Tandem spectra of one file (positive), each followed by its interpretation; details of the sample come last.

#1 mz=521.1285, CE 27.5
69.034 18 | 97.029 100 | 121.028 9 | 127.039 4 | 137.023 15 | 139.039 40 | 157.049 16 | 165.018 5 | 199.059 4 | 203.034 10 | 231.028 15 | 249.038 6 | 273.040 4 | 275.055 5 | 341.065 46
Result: C24H25O13+; most likely C24H24O13 as [M+H]+. No structure assigned. (p = 0.94).
Peak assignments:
m/z 69.034 C4H5O+
m/z 97.029 C5H5O2+
m/z 121.028 C7H5O2+
m/z 127.039 C6H7O3+
m/z 137.023 C7H5O3+
m/z 139.039 C7H7O3+
m/z 157.049 C7H9O4+
m/z 165.018 C8H5O4+
m/z 203.034 C11H7O4+
m/z 231.028 C12H7O5+
m/z 273.040 C14H9O6+
m/z 275.055 C14H11O6+
m/z 341.065 C18H13O7+

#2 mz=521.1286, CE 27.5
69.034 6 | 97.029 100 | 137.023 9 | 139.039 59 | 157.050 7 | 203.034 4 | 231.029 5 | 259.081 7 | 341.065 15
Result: C24H25O13+; most likely C24H24O13 as [M+H]+. No structure assigned. (p = 0.94).
Peak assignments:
m/z 69.034 C4H5O+
m/z 97.029 C5H5O2+
m/z 137.023 C7H5O3+
m/z 139.039 C7H7O3+
m/z 157.050 C7H9O4+
m/z 203.034 C11H7O4+
m/z 231.029 C12H7O5+
m/z 259.081 C11H15O7+
m/z 341.065 C18H13O7+

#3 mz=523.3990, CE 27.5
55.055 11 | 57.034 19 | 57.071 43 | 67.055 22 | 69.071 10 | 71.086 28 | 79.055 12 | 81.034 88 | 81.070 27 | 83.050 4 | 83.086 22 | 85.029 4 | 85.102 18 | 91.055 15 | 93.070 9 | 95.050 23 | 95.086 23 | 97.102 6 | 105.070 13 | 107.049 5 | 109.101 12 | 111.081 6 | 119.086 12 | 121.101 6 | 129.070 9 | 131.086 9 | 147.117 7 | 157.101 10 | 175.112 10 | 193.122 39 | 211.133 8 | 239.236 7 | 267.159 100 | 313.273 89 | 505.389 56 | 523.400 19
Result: C31H55O6+; most likely C31H54O6 as [M+H]+. No structure assigned. (p = 0.82).
Peak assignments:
m/z 55.055 C4H7+
m/z 57.034 C3H5O+
m/z 57.071 C4H9+
m/z 67.055 C5H7+
m/z 69.071 C5H9+
m/z 71.086 C5H11+
m/z 79.055 C6H7+
m/z 81.034 C5H5O+
m/z 81.070 C6H9+
m/z 83.050 C5H7O+
m/z 83.086 C6H11+
m/z 85.029 C4H5O2+
m/z 85.102 C6H13+
m/z 91.055 C7H7+
m/z 93.070 C7H9+
m/z 95.050 C6H7O+
m/z 95.086 C7H11+
m/z 97.102 C7H13+
m/z 105.070 C8H9+
m/z 107.049 C7H7O+
m/z 109.101 C8H13+
m/z 111.081 C7H11O+
m/z 119.086 C9H11+
m/z 121.101 C9H13+
m/z 129.070 C10H9+
m/z 131.086 C10H11+
m/z 147.117 C11H15+
m/z 157.101 C12H13+
m/z 175.112 C12H15O+
m/z 193.122 C12H17O2+
m/z 211.133 C12H19O3+
m/z 239.236 C16H31O+
m/z 267.159 C15H23O4+
m/z 313.273 C19H37O3+
m/z 505.389 C31H53O5+ (loss of H2O)
m/z 523.400 C31H55O6+ precursor

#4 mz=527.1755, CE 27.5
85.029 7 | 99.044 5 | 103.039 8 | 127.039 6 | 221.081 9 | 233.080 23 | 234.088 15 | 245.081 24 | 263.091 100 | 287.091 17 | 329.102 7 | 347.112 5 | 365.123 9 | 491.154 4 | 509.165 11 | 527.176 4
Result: C24H31O13+; most likely C24H30O13 as [M+H]+. No structure assigned. (p = 0.96).
Peak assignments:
m/z 85.029 C4H5O2+
m/z 99.044 C5H7O2+
m/z 103.039 C4H7O3+
m/z 127.039 C6H7O3+
m/z 221.081 C12H13O4+
m/z 233.080 C13H13O4+
m/z 234.088 C13H14O4+•
m/z 245.081 C14H13O4+
m/z 263.091 C14H15O5+
m/z 287.091 C16H15O5+
m/z 329.102 C18H17O6+
m/z 347.112 C18H19O7+
m/z 365.123 C18H21O8+
m/z 491.154 C24H27O11+ (loss of 2 H2O)
m/z 509.165 C24H29O12+ (loss of H2O)
m/z 527.176 C24H31O13+ precursor

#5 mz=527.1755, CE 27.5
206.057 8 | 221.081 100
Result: Composition C24H31O13+; not identified further. (p = 0.98).
Peak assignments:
m/z 221.081 C12H13O4+

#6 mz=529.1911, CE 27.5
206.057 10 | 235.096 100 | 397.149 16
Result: C24H33O13+; most likely C24H32O13 as [M+H]+. No structure assigned. (p = 0.99).
Peak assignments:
m/z 235.096 C13H15O4+
m/z 397.149 C19H25O9+

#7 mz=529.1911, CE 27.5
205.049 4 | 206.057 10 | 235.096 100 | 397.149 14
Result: C24H33O13+; most likely C24H32O13 as [M+H]+. No structure assigned. (p = 0.99).
Peak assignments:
m/z 205.049 C11H9O4+
m/z 235.096 C13H15O4+
m/z 397.149 C19H25O9+

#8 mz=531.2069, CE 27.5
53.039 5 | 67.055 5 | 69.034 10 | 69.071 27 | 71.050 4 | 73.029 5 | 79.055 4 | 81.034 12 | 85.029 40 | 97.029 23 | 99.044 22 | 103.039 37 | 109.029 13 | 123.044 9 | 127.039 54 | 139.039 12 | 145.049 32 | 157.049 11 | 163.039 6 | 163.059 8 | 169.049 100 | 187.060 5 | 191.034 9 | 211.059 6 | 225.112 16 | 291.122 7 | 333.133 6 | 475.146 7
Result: C24H35O13+; most likely C24H34O13 as [M+H]+. No structure assigned. (p = 0.89).
Ranked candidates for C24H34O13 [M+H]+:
COc1c(O)cc(OC2OC(COC(=O)CC(C)(O)CC(=O)O)C(O)C(O)C2O)c(CC=C(C)C)c1O (in silico), p=0.11
not listed, p=0.89
Peak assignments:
m/z 53.039 C4H5+
m/z 67.055 C5H7+
m/z 69.034 C4H5O+
m/z 69.071 C5H9+
m/z 71.050 C4H7O+
m/z 73.029 C3H5O2+
m/z 79.055 C6H7+
m/z 81.034 C5H5O+
m/z 85.029 C4H5O2+
m/z 97.029 C5H5O2+
m/z 99.044 C5H7O2+
m/z 103.039 C4H7O3+
m/z 109.029 C6H5O2+
m/z 123.044 C7H7O2+
m/z 127.039 C6H7O3+
m/z 139.039 C7H7O3+
m/z 145.049 C6H9O4+
m/z 157.049 C7H9O4+
m/z 163.039 C9H7O3+
m/z 163.059 C6H11O5+
m/z 169.049 C8H9O4+
m/z 187.060 C8H11O5+
m/z 191.034 C10H7O4+
m/z 211.059 C10H11O5+
m/z 225.112 C12H17O4+
m/z 333.133 C18H21O6+
m/z 475.146 C20H27O13+ (loss of C4H8)

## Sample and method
Species named by the depositors: Hypericum longistylum
MS platform: Q Exactive
Dataset: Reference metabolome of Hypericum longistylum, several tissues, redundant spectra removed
